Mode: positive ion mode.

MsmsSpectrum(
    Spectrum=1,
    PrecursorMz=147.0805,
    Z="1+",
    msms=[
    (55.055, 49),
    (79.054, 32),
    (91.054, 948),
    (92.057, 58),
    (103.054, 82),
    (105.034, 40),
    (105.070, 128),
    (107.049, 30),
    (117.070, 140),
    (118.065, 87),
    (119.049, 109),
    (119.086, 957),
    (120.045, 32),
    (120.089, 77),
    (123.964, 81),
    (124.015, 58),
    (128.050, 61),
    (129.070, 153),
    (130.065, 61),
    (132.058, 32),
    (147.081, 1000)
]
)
Ion formula C10H11O+; adduct and structure open. (p = 1.00). tR 2.5 min.
Assigned peaks: 55.055 C4H7+ loss of C6H4O; 91.054 C7H7+ loss of C3H4O; 103.054 C8H7+ loss of C2H4O; 105.034 C7H5O+ loss of C3H6; 105.070 C8H9+ loss of C2H2O; 117.070 C9H9+ loss of CH2O; 119.049 C8H7O+ loss of C2H4; 119.086 C9H11+ loss of CO; 129.070 C10H9+ loss of H2O; 147.081 precursor

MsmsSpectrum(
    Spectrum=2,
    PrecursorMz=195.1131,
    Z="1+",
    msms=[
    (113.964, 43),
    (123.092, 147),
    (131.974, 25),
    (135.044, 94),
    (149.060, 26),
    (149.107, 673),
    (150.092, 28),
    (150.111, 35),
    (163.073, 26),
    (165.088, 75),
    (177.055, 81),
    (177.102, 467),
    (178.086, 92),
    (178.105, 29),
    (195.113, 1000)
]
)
Ion formula C10H15N2O2+; adduct and structure open. (p = 0.99). tR 2.6 min.
Chance of each structure for C10H14N2O2 [M+H]+: 3-ethyl-4-(1H-imidazol-5-ylmethyl)oxolan-2-one, CCC1C(=O)OCC1Cc1cnc[nH]1: 11%; Laccarin, CC(O)=C1C(O)=NC2C1=NCCC2C: 7%; 3-(4,5,6,7-tetrahydro-1H-benzimidazol-2-yl)propanoic acid, O=C(O)CCc1nc2c([nH]1)CCCC2: 4%; something else: 78%
Assigned peaks: 123.092 C7H11N2+ loss of C3H4O2; 135.044 C8H7O2+ loss of C2H8N2; 149.107 C9H13N2+ loss of CH2O2; 150.092 C9H12NO+ loss of CH3NO; 177.102 C10H13N2O+ loss of H2O; 178.086 C10H12NO2+ loss of NH3; 195.113 precursor

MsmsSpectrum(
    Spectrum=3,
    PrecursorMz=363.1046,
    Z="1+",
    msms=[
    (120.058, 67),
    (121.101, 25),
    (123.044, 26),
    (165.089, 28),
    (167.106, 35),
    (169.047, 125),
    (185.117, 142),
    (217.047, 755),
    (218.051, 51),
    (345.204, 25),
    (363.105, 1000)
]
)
C16H20NaO8+; most likely C16H20O8 as [M+Na]+. No structure assigned. (p = 0.95). tR 2.5 min.
Assigned peaks: 167.106 C10H15O2+ loss of C6H5NaO6; 169.047 C6H10NaO4+ loss of C10H10O4; 185.117 C10H17O3+ loss of C6H3NaO5; 217.047 C10H10NaO4+ loss of C6H10O4; 363.105 precursor

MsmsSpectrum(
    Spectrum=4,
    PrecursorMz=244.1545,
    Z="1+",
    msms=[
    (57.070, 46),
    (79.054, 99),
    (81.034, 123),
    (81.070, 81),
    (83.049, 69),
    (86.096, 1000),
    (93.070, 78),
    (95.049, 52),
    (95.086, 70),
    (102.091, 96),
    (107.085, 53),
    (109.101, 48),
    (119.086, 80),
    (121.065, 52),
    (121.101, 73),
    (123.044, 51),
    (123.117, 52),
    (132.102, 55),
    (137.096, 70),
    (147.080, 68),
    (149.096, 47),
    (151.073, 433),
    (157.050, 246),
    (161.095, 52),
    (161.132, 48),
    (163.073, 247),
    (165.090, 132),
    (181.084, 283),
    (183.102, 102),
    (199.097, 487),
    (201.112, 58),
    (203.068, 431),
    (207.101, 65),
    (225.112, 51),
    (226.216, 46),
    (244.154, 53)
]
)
Ion formula C12H22NO4+; adduct and structure open. (p = 0.97). tR 2.6 min.
Assigned peaks: 57.070 C4H9+ loss of C8H13NO4; 79.054 C6H7+ loss of C6H15NO4; 81.034 C5H5O+ loss of C7H17NO3; 81.070 C6H9+ loss of C6H13NO4; 83.049 C5H7O+ loss of C7H15NO3; 93.070 C7H9+ loss of C5H13NO4; 95.049 C6H7O+ loss of C6H15NO3; 95.086 C7H11+ loss of C5H11NO4; 107.085 C8H11+ loss of C4H11NO4; 109.101 C8H13+ loss of C4H9NO4; 119.086 C9H11+ loss of C3H11NO4; 121.065 C8H9O+ loss of C4H13NO3; 121.101 C9H13+ loss of C3H9NO4; 123.044 C7H7O2+ loss of C5H15NO2; 123.117 C9H15+ loss of C3H7NO4; 137.096 C9H13O+ loss of C3H9NO3; 147.080 C10H11O+ loss of C2H11NO3; 149.096 C10H13O+ loss of C2H9NO3; 157.050 C7H9O4+ loss of C5H13N; 161.095 C11H13O+ loss of CH9NO3; 183.102 C10H15O3+ loss of C2H7NO; 199.097 C10H15O4+ loss of C2H7N; 201.112 C10H17O4+ loss of C2H5N; 244.154 precursor

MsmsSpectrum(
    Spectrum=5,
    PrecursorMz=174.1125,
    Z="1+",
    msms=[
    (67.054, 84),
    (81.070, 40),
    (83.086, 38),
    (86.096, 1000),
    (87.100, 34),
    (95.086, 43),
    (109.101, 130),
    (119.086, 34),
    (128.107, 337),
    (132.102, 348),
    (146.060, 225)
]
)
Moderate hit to N-acetyl-l-leucine, CC(=O)NC(CC(C)C)C(=O)O; C8H15NO3 as [M+H]+. The formula is firmer than the structure. tR 2.5 min.
Assigned peaks: 86.096 C5H12N+ loss of C3H4O3; 128.107 C7H14NO+ loss of CH2O2; 132.102 C6H14NO2+ loss of C2H2O

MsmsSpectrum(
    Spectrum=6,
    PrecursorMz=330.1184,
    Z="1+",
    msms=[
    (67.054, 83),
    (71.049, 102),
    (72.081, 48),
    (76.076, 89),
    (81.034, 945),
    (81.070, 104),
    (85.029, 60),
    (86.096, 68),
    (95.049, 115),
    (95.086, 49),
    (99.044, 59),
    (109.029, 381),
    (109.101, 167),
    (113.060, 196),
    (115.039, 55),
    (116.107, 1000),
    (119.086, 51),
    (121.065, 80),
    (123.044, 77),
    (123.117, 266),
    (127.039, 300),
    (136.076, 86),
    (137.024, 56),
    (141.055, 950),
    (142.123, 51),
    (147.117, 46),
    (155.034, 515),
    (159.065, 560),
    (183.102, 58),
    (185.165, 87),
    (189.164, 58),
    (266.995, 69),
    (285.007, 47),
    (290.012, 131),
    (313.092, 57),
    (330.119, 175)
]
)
Ion formula C14H20NO8+; adduct and structure open. (p = 1.00). tR 2.5 min.
Assigned peaks: 67.054 C5H7+; 71.049 C4H7O+; 81.034 C5H5O+; 81.070 C6H9+; 85.029 C4H5O2+; 95.049 C6H7O+; 95.086 C7H11+; 99.044 C5H7O2+; 109.029 C6H5O2+; 109.101 C8H13+; 113.060 C6H9O2+; 115.039 C5H7O3+; 119.086 C9H11+; 121.065 C8H9O+; 123.044 C7H7O2+; 123.117 C9H15+; 127.039 C6H7O3+; 137.024 C7H5O3+ loss of C7H15NO5; 141.055 C7H9O3+ loss of C7H11NO5; 147.117 C11H15+ loss of C3H5NO8; 155.034 C7H7O4+ loss of C7H13NO4; 159.065 C7H11O4+ loss of C7H9NO4; 183.102 C10H15O3+ loss of C4H5NO5; 313.092 C14H17O8+ loss of NH3; 330.119 precursor

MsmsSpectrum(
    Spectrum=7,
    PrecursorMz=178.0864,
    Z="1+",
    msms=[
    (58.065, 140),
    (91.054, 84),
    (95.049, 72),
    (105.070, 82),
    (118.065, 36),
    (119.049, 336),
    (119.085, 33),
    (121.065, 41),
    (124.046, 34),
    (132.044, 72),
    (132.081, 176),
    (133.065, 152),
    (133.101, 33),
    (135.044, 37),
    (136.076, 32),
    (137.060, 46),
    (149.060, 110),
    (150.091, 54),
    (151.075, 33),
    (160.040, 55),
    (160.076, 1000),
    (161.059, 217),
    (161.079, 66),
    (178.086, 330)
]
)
Ion formula C10H12NO2+; adduct and structure open. (p = 1.00). tR 2.5 min.
Chance of each structure for C10H11NO2 [M+H]+: 5-Hydroxytryptophol, OCCc1c[nH]c2ccc(O)cc12: 11%; 2-(1H-indol-3-yl)ethane-1,1-diol, OC(O)Cc1c[nH]c2ccccc12: 4%; something else: 85%
Assigned peaks: 58.065 C3H8N+ loss of C7H4O2; 91.054 C7H7+ loss of C3H5NO2; 95.049 C6H7O+ loss of C4H5NO; 105.070 C8H9+ loss of C2H3NO2; 119.049 C8H7O+ loss of C2H5NO; 121.065 C8H9O+ loss of C2H3NO; 132.044 C8H6NO+ loss of C2H6O; 132.081 C9H10N+ loss of CH2O2; 133.065 C9H9O+ loss of CH3NO; 137.060 C8H9O2+ loss of C2H3N; 149.060 C9H9O2+ loss of CH3N; 150.091 C9H12NO+ loss of CO; 160.076 C10H10NO+ loss of H2O; 161.059 C10H9O2+ loss of NH3; 178.086 precursor

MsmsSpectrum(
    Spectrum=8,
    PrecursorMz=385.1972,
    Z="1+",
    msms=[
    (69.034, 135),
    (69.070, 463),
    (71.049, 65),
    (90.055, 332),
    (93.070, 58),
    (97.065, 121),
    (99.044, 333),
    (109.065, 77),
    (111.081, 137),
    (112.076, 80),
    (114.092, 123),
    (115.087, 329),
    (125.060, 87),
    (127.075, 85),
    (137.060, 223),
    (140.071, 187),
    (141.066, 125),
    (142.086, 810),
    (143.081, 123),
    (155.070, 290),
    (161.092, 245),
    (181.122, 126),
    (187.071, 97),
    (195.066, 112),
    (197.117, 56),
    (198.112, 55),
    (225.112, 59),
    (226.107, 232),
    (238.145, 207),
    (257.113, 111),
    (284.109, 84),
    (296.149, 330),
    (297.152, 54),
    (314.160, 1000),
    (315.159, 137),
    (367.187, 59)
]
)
Best formula C18H28N2O7 as [M+H]+; not identified further. tR 2.4 min.
Assigned peaks: 69.034 C4H5O+; 69.070 C5H9+; 71.049 C4H7O+; 90.055 C3H8NO2+; 93.070 C7H9+; 97.065 C6H9O+; 99.044 C5H7O2+; 109.065 C7H9O+; 111.081 C7H11O+; 112.076 C6H10NO+; 114.092 C6H12NO+; 115.087 C5H11N2O+; 125.060 C7H9O2+; 127.075 C7H11O2+; 137.060 C8H9O2+; 140.071 C7H10NO2+; 141.066 C6H9N2O2+; 142.086 C7H12NO2+; 143.081 C6H11N2O2+; 155.070 C8H11O3+; 161.092 C6H13N2O3+; 181.122 C11H17O2+; 187.071 C7H11N2O4+ loss of C11H18O3; 195.066 C10H11O4+ loss of C8H18N2O3; 197.117 C11H17O3+ loss of C7H12N2O4; 198.112 C10H16NO3+ loss of C8H13NO4; 225.112 C12H17O4+ loss of C6H12N2O3; 226.107 C11H16NO4+ loss of C7H13NO3; 238.145 C13H20NO3+ loss of C5H9NO4; 257.113 C11H17N2O5+ loss of C7H12O2; 296.149 C15H22NO5+ loss of C3H7NO2; 314.160 C15H24NO6+ loss of C3H5NO; 367.187 C18H27N2O6+ loss of H2O

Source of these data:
Organism: Alternaria
Mass spectrometer: Q Exactive
Method: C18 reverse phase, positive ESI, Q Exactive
Extract: ethyl acetate
Material: fungal culture extract
Time: 3 weeks
Title: Chemical and Genetic Fungal Diversity
